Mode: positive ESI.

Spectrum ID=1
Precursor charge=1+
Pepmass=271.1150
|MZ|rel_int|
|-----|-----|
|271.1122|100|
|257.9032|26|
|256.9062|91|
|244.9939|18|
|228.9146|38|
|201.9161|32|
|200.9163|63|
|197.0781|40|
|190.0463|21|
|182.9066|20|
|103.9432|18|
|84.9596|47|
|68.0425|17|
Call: Unassigned. Retention 452 s. CE 32.

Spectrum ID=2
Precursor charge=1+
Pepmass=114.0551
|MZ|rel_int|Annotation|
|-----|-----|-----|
|114.0541|100|precursor|
|97.0647|16||
|96.0803|38||
|96.0445|11|C5H6NO+ (H2O lost)|
|87.0442|15|C4H7O2+ (HCN lost)|
|86.0968|12||
|86.0705|14||
|86.0602|32|C4H8NO+ (CO lost)|
|82.0285|70|C4H4NO+ (CH4O lost)|
|79.0545|40||
|69.0700|41||
|68.0495|42|C4H6N+ (CH2O2 lost)|
|58.0654|11|C3H8N+ (C2O2 lost)|
|55.0184|17|C3H3O+ (C2H5NO lost)|
Call: C5H8NO2+; most likely C5H7NO2 as [M+H]+. No structure assigned. Retention 400 s. CE 32.
Chance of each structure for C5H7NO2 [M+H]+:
- 0.12 N-Methylsuccinimide, CN1C(=O)CCC1=O
- 0.88 something else

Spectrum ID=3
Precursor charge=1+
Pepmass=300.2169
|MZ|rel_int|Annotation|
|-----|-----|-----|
|300.2169|100|precursor|
|285.8607|5||
|284.0329|3||
|282.0518|6||
|272.8562|3||
|211.1786|5||
|211.1329|77|C12H19O3+ (C4H11NO lost)|
|167.1061|12|C10H15O2+ (C6H15NO2 lost)|
|141.0910|95|C8H13O2+ (C8H17NO2 lost)|
|134.1176|3||
|125.0962|14|C8H13O+ (C8H17NO3 lost)|
|87.0443|12|C4H7O2+|
|86.0961|4|C5H12N+|
|71.0491|6|C4H7O+|
Call: Composition C16H30NO4+; not identified further. Retention 424 s. CE 32.

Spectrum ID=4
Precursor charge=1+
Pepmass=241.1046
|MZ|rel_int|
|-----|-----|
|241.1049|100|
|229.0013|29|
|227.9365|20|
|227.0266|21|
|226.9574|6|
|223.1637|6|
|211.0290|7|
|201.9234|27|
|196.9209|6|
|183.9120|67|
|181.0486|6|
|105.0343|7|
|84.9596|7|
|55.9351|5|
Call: No annotation. Retention 465 s. CE 32.

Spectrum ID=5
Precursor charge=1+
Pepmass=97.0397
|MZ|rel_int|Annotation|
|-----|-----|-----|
|97.0401|100|precursor|
|79.0542|10||
|69.0699|5||
|69.0450|27|C3H5N2+ (CO lost)|
|69.0340|9||
|64.9270|2||
|55.0546|4||
|55.0183|5|C3H3O+ (CH2N2 lost)|
Call: C4H5N2O+; most likely C4H4N2O as [M+H]+. No structure assigned. Retention 457 s. CE 32.
Chance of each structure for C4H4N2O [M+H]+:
- 0.46 1H-imidazole-5-carbaldehyde, O=Cc1cnc[nH]1
- 0.54 something else

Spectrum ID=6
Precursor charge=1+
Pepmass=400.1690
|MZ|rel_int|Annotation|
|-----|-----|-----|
|400.1681|65|precursor|
|352.2014|37|C21H26N3O2+ (OS lost)|
|269.0735|12|C15H13N2OS+ (C6H13NO2 lost)|
|267.3195|2||
|247.1224|10|C17H15N2+ (C4H11NO3S lost)|
|221.1074|100|C15H13N2+ (C6H13NO3S lost)|
|221.0573|4||
|158.1173|5|C8H16NO2+|
|76.0082|2||
|75.9015|1||
Call: Quetiapine Sulfoxide, C21H25N3O3S, [M+H]+, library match (level 2). SMILES [O-][S+]1c2ccccc2N=C(N2CCN(CCOCCO)CC2)c2ccccc21. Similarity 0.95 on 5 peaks. Retention 466 s. CE 32.

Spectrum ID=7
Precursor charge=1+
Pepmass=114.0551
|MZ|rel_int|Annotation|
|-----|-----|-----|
|114.0539|100|precursor|
|98.9335|7||
|97.0645|10||
|96.0809|27||
|96.0437|10|C5H6NO+ (H2O lost)|
|86.0966|9||
|86.0716|19||
|86.0600|25|C4H8NO+ (CO lost)|
|82.0284|60|C4H4NO+ (CH4O lost)|
|79.0540|31||
|70.0652|9|C4H8N+ (CO2 lost)|
|69.0705|30||
|68.0498|30|C4H6N+ (CH2O2 lost)|
|55.0183|13|C3H3O+ (C2H5NO lost)|
Call: C5H8NO2+; most likely C5H7NO2 as [M+H]+. No structure assigned. Retention 419 s. CE 32.
Chance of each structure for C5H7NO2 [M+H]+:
- 0.12 N-Methylsuccinimide, CN1C(=O)CCC1=O
- 0.88 something else

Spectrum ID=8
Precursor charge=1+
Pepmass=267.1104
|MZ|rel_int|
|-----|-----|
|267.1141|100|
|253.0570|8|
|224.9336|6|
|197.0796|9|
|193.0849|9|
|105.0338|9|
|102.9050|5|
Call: Not annotated. Retention 477 s. CE 32.

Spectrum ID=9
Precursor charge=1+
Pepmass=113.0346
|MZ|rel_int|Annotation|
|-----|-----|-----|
|113.0350|100|precursor|
|99.0031|4||
|96.0442|2||
|96.0079|13|C4H2NO2+ (NH3 lost)|
|95.0851|2||
|95.0490|2||
|95.0243|3|C4H3N2O+ (H2O lost)|
|82.0290|2||
|71.0604|2||
|71.0492|2||
|70.0288|19|C3H4NO+ (HNCO lost)|
|69.0449|6|C3H5N2+ (CO2 lost)|
|68.0500|2||
|67.0545|3||
Call: C4H5N2O2+; most likely C4H4N2O2 as [M+H]+. No structure assigned. Likely class: Diazines. Retention 466 s. CE 32.
Chance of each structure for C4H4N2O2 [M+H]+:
- 0.48 Uracil, O=c1cc[nH]c(=O)[nH]1
- 0.52 something else

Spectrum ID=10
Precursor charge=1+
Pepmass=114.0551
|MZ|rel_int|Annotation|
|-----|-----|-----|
|114.0543|100|precursor|
|107.0860|7||
|97.0646|16||
|96.0811|28||
|96.0449|14|C5H6NO+ (H2O lost)|
|86.0715|23||
|86.0603|24|C4H8NO+ (CO lost)|
|82.0292|57|C4H4NO+ (CH4O lost)|
|79.0544|28||
|72.0814|9||
|69.0702|33||
|68.0491|37|C4H6N+ (CH2O2 lost)|
|55.0183|12|C3H3O+ (C2H5NO lost)|
Call: C5H8NO2+; most likely C5H7NO2 as [M+H]+. No structure assigned. Retention 461 s. CE 32.
Chance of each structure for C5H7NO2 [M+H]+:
- 0.12 N-Methylsuccinimide, CN1C(=O)CCC1=O
- 0.88 something else

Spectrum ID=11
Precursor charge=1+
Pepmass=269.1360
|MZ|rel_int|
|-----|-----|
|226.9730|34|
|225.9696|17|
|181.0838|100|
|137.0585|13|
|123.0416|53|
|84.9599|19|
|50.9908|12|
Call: Not annotated. Retention 432 s. CE 32.

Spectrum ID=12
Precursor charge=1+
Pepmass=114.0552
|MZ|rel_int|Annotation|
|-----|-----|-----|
|114.0535|100||
|97.0647|12||
|96.0808|32||
|96.0437|13|C5H6NO+ (H2O lost)|
|86.0712|21||
|86.0599|33|C4H8NO+ (CO lost)|
|82.0285|53|C4H4NO+ (CH4O lost)|
|79.0538|27||
|69.0703|33||
|68.0499|40|C4H6N+ (CH2O2 lost)|
|60.0554|8||
|55.0183|16|C3H3O+ (C2H5NO lost)|
Call: C5H8NO2+; most likely C5H7NO2 as [M+H]+. No structure assigned. Retention 423 s. CE 32.
Chance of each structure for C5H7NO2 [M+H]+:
- 0.12 N-Methylsuccinimide, CN1C(=O)CCC1=O
- 0.88 something else

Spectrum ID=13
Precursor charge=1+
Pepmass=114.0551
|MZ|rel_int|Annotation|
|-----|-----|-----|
|114.0540|100|precursor|
|97.0643|11||
|96.0806|26||
|96.0443|13|C5H6NO+ (H2O lost)|
|86.0963|13||
|86.0711|18||
|86.0600|17|C4H8NO+ (CO lost)|
|82.0287|57|C4H4NO+ (CH4O lost)|
|79.0543|35||
|72.0452|7|C3H6NO+ (C2H2O lost)|
|70.0653|10|C4H8N+ (CO2 lost)|
|69.0698|28||
|68.0495|36|C4H6N+ (CH2O2 lost)|
|55.0183|9|C3H3O+ (C2H5NO lost)|
Call: C5H8NO2+; most likely C5H7NO2 as [M+H]+. No structure assigned. Retention 446 s. CE 32.
Chance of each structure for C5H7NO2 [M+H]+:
- 0.12 N-Methylsuccinimide, CN1C(=O)CCC1=O
- 0.88 something else

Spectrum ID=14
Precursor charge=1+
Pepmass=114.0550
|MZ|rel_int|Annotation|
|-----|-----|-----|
|114.0543|100|precursor|
|97.0649|12||
|97.0283|9|C5H5O2+ (NH3 lost)|
|96.0807|39||
|96.0446|13|C5H6NO+ (H2O lost)|
|87.0443|11|C4H7O2+ (HCN lost)|
|86.0714|22||
|86.0600|24|C4H8NO+ (CO lost)|
|82.0289|60|C4H4NO+ (CH4O lost)|
|79.0542|31||
|69.0696|32||
|69.0335|11|C4H5O+ (CH3NO lost)|
|68.0496|31|C4H6N+ (CH2O2 lost)|
|55.0184|9|C3H3O+ (C2H5NO lost)|
Call: C5H8NO2+; most likely C5H7NO2 as [M+H]+. No structure assigned. Retention 456 s. CE 32.
Chance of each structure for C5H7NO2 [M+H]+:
- 0.12 N-Methylsuccinimide, CN1C(=O)CCC1=O
- 0.88 something else

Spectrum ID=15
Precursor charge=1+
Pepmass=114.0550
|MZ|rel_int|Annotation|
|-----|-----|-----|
|114.0533|100||
|97.0646|17||
|96.0805|39||
|96.0438|12|C5H6NO+ (H2O lost)|
|86.0711|20||
|86.0597|26|C4H8NO+ (CO lost)|
|82.0289|58|C4H4NO+ (CH4O lost)|
|79.0544|37||
|72.0808|13||
|72.0441|9|C3H6NO+ (C2H2O lost)|
|69.0699|20||
|68.0496|37|C4H6N+ (CH2O2 lost)|
|58.0652|9|C3H8N+ (C2O2 lost)|
|55.0182|12|C3H3O+ (C2H5NO lost)|
Call: C5H8NO2+; most likely C5H7NO2 as [M+H]+. No structure assigned. Retention 405 s. CE 32.
Chance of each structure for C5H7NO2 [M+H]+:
- 0.12 N-Methylsuccinimide, CN1C(=O)CCC1=O
- 0.88 something else

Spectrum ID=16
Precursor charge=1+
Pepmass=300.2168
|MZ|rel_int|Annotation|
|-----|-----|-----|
|300.2179|90|precursor|
|286.0255|9||
|285.8625|9||
|284.0389|16||
|282.0545|24||
|272.8553|11||
|268.0491|13||
|254.8458|11||
|211.1325|74|C12H19O3+ (C4H11NO lost)|
|141.0911|100|C8H13O2+ (C8H17NO2 lost)|
|125.0965|11|C8H13O+ (C8H17NO3 lost)|
|87.0447|10|C4H7O2+|
Call: Composition C16H30NO4+; not identified further. Retention 434 s. CE 32.

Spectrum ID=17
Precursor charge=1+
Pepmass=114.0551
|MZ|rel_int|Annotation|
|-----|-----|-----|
|114.0532|100||
|100.9435|11||
|97.0647|20||
|97.0286|11|C5H5O2+ (NH3 lost)|
|96.0807|36||
|96.0442|18|C5H6NO+ (H2O lost)|
|86.0710|26||
|86.0598|25|C4H8NO+ (CO lost)|
|82.0285|69|C4H4NO+ (CH4O lost)|
|79.0543|43||
|72.0806|11||
|69.0698|45||
|68.0497|48|C4H6N+ (CH2O2 lost)|
|55.0180|13|C3H3O+ (C2H5NO lost)|
Call: C5H8NO2+; most likely C5H7NO2 as [M+H]+. No structure assigned. Retention 428 s. CE 32.
Chance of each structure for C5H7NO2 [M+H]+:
- 0.12 N-Methylsuccinimide, CN1C(=O)CCC1=O
- 0.88 something else

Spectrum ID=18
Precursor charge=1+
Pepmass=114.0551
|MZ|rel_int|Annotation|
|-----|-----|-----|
|114.0537|100|precursor|
|101.8890|9||
|97.0644|11||
|97.0287|11|C5H5O2+ (NH3 lost)|
|96.0805|36||
|96.0444|17|C5H6NO+ (H2O lost)|
|87.0449|9|C4H7O2+ (HCN lost)|
|86.0712|17||
|86.0603|36|C4H8NO+ (CO lost)|
|82.0288|68|C4H4NO+ (CH4O lost)|
|79.0546|34||
|69.0701|41||
|68.0500|48|C4H6N+ (CH2O2 lost)|
|55.0183|14|C3H3O+ (C2H5NO lost)|
Call: C5H8NO2+; most likely C5H7NO2 as [M+H]+. No structure assigned. Retention 470 s. CE 32.
Chance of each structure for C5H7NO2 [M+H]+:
- 0.12 N-Methylsuccinimide, CN1C(=O)CCC1=O
- 0.88 something else

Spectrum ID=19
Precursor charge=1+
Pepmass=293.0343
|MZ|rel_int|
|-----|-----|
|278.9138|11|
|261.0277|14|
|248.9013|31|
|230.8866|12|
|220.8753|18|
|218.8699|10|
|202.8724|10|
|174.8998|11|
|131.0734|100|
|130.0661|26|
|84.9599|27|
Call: Not annotated. Retention 474 s. CE 32.

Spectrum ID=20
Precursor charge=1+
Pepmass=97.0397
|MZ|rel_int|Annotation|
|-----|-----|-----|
|97.0401|100|precursor|
|79.0543|8||
|70.0291|2|C3H4NO+ (HCN lost)|
|69.0701|5||
|69.0447|26|C3H5N2+ (CO lost)|
|69.0338|9||
|67.0544|3||
|55.0546|4||
|55.0182|5|C3H3O+ (CH2N2 lost)|
Call: C4H5N2O+; most likely C4H4N2O as [M+H]+. No structure assigned. Retention 443 s. CE 32.
Chance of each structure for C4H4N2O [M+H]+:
- 0.46 1H-imidazole-5-carbaldehyde, O=Cc1cnc[nH]1
- 0.54 something else

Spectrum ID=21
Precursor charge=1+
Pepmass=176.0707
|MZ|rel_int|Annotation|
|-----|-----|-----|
|176.0703|16|precursor|
|162.0147|2||
|161.9726|1||
|144.0001|2||
|132.9930|1||
|132.9688|1||
|130.9540|3||
|130.0653|100|C9H8N+ (CH2O2 lost)|
|130.0423|2||
|118.9548|2||
|100.9583|1||
|99.9608|1||
|87.0432|2||
|84.9599|9||
Call: C10H10NO2+; most likely C10H9NO2 as [M+H]+. No structure assigned. Likely class: Indoles and derivatives. Retention 475 s. CE 32.
Chance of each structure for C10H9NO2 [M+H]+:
- 0.37 Indole-3-acetic acid, O=C(O)Cc1c[nH]c2ccccc12
- 0.63 something else

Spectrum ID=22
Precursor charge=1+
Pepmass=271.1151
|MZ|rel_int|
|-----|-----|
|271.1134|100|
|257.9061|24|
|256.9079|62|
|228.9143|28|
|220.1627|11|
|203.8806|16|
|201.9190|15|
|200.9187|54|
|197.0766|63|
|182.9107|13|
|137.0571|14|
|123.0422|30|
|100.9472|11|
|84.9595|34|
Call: No annotation. Retention 416 s. CE 32.

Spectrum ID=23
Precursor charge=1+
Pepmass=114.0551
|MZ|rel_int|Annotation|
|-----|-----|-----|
|114.0537|100|precursor|
|97.0645|9||
|96.0806|30||
|96.0443|10|C5H6NO+ (H2O lost)|
|86.0961|9||
|86.0712|21||
|86.0598|20|C4H8NO+ (CO lost)|
|82.0287|65|C4H4NO+ (CH4O lost)|
|79.0542|27||
|71.0496|8|C4H7O+ (HNCO lost)|
|69.0699|29||
|68.0494|30|C4H6N+ (CH2O2 lost)|
|58.0651|9|C3H8N+ (C2O2 lost)|
|55.0179|9|C3H3O+ (C2H5NO lost)|
Call: C5H8NO2+; most likely C5H7NO2 as [M+H]+. No structure assigned. Retention 465 s. CE 32.
Chance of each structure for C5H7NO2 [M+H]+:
- 0.12 N-Methylsuccinimide, CN1C(=O)CCC1=O
- 0.88 something else

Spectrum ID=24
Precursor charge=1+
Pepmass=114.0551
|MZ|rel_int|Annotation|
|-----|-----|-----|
|114.0540|100|precursor|
|100.9343|8||
|97.0646|16||
|96.0808|33||
|96.0443|12|C5H6NO+ (H2O lost)|
|86.0712|22||
|86.0600|24|C4H8NO+ (CO lost)|
|82.0287|74|C4H4NO+ (CH4O lost)|
|79.0547|40||
|72.0806|8||
|69.0697|39||
|69.0335|8|C4H5O+ (CH3NO lost)|
|68.0497|42|C4H6N+ (CH2O2 lost)|
|55.0182|12|C3H3O+ (C2H5NO lost)|
Call: C5H8NO2+; most likely C5H7NO2 as [M+H]+. No structure assigned. Retention 433 s. CE 32.
Chance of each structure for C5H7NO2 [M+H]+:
- 0.12 N-Methylsuccinimide, CN1C(=O)CCC1=O
- 0.88 something else

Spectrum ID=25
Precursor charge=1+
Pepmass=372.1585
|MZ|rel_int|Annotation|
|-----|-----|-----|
|372.1586|100|precursor|
|252.1445|1||
|176.0819|88|C9H10N3O+ (*CCCn1nc2ccccn2c1=O)|
|148.0872|6|C8H10N3+|
|148.0507|30|C7H6N3O+ (*Cn1nc2ccccn2c1=O)|
|133.0758|2||
|105.0339|1||
|93.0320|1||
Call: Best structure, with high confidence: Trazodone, O=c1n(CCCN2CCN(c3cccc(Cl)c3)CC2)nc2ccccn12 (C19H22ClN5O, [M+H]+). Likely class: Diazinanes. Retention 478 s. CE 32.
Chance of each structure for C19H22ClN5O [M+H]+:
- 1.00 Trazodone, O=c1n(CCCN2CCN(c3cccc(Cl)c3)CC2)nc2ccccn12
- 0.00 something else

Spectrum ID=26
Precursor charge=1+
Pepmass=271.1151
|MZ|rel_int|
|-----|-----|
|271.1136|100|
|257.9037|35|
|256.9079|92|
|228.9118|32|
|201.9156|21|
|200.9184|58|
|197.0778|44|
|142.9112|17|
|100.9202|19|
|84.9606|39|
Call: No annotation. Retention 412 s. CE 32.

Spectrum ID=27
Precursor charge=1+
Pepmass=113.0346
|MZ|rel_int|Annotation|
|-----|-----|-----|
|113.0350|100|precursor|
|99.0030|4||
|96.0443|2||
|96.0080|14|C4H2NO2+ (NH3 lost)|
|95.0489|3||
|95.0245|3|C4H3N2O+ (H2O lost)|
|85.0761|3||
|82.0283|3||
|71.0491|2||
|70.0288|19|C3H4NO+ (HNCO lost)|
|69.0451|5|C3H5N2+ (CO2 lost)|
|68.0495|2||
|67.0545|3||
|58.0651|1||
Call: C4H5N2O2+; most likely C4H4N2O2 as [M+H]+. No structure assigned. Likely class: Diazines. Retention 457 s. CE 32.
Chance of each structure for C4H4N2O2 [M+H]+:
- 0.48 Uracil, O=c1cc[nH]c(=O)[nH]1
- 0.52 something else

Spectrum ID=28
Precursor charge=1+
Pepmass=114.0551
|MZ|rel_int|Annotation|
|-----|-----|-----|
|114.0542|100|precursor|
|97.0653|16||
|96.0810|32||
|96.0439|10|C5H6NO+ (H2O lost)|
|87.0440|7|C4H7O2+ (HCN lost)|
|86.0714|17||
|86.0598|24|C4H8NO+ (CO lost)|
|82.0288|57|C4H4NO+ (CH4O lost)|
|79.0544|29||
|69.0699|30||
|68.0497|38|C4H6N+ (CH2O2 lost)|
|55.0182|12|C3H3O+ (C2H5NO lost)|
Call: C5H8NO2+; most likely C5H7NO2 as [M+H]+. No structure assigned. Retention 414 s. CE 32.
Chance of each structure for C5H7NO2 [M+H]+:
- 0.12 N-Methylsuccinimide, CN1C(=O)CCC1=O
- 0.88 something else

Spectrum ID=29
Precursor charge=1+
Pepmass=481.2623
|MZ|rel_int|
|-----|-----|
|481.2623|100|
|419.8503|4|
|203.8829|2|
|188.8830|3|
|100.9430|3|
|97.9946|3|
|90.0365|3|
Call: Unknown. Retention 471 s. CE 32.

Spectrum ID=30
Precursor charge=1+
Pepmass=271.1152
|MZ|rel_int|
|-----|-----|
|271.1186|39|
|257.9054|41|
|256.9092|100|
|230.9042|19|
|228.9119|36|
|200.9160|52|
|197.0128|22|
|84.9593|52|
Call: Not annotated. Retention 476 s. CE 32.

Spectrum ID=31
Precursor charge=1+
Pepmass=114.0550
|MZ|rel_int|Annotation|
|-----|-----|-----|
|114.0535|100||
|97.0649|14||
|96.0809|31||
|96.0438|10|C5H6NO+ (H2O lost)|
|86.0710|16||
|86.0597|25|C4H8NO+ (CO lost)|
|82.0287|59|C4H4NO+ (CH4O lost)|
|79.0543|33||
|71.0855|8||
|69.0698|35||
|68.0496|37|C4H6N+ (CH2O2 lost)|
|55.0182|15|C3H3O+ (C2H5NO lost)|
Call: C5H8NO2+; most likely C5H7NO2 as [M+H]+. No structure assigned. Retention 475 s. CE 32.
Chance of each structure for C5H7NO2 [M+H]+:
- 0.12 N-Methylsuccinimide, CN1C(=O)CCC1=O
- 0.88 something else

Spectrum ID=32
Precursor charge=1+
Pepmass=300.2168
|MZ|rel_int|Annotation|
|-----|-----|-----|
|300.2176|97|precursor|
|285.8615|10||
|284.0356|10||
|282.0526|19||
|272.8564|10||
|254.8451|6||
|211.1330|66|C12H19O3+ (C4H11NO lost)|
|167.1062|17|C10H15O2+ (C6H15NO2 lost)|
|141.0911|100|C8H13O2+ (C8H17NO2 lost)|
|125.0963|15|C8H13O+ (C8H17NO3 lost)|
|87.0441|15|C4H7O2+|
|86.0967|5|C5H12N+|
|84.9594|5||
|71.0496|5|C4H7O+|
Call: Composition C16H30NO4+; not identified further. Retention 429 s. CE 32.

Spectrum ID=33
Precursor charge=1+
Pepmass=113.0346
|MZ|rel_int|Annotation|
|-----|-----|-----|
|113.0350|100|precursor|
|99.0034|4||
|96.0445|2||
|96.0083|14|C4H2NO2+ (NH3 lost)|
|95.0853|1||
|95.0482|2||
|95.0244|3|C4H3N2O+ (H2O lost)|
|85.0762|1||
|85.0650|2||
|82.0294|1||
|71.0483|1||
|70.0289|19|C3H4NO+ (HNCO lost)|
|69.0449|4|C3H5N2+ (CO2 lost)|
|67.0545|2||
Call: C4H5N2O2+; most likely C4H4N2O2 as [M+H]+. No structure assigned. Likely class: Diazines. Retention 433 s. CE 32.
Chance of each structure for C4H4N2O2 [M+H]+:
- 0.48 Uracil, O=c1cc[nH]c(=O)[nH]1
- 0.52 something else

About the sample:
Organism or sample type: Homo sapiens
Acquired on: Thermo Q Exactive HF-X Orbitrap
Preparation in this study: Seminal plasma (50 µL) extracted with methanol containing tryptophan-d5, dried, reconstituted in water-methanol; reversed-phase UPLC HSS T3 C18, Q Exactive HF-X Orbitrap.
Run type: standard
Material: NIST SRM 1950 blood plasma
Sample: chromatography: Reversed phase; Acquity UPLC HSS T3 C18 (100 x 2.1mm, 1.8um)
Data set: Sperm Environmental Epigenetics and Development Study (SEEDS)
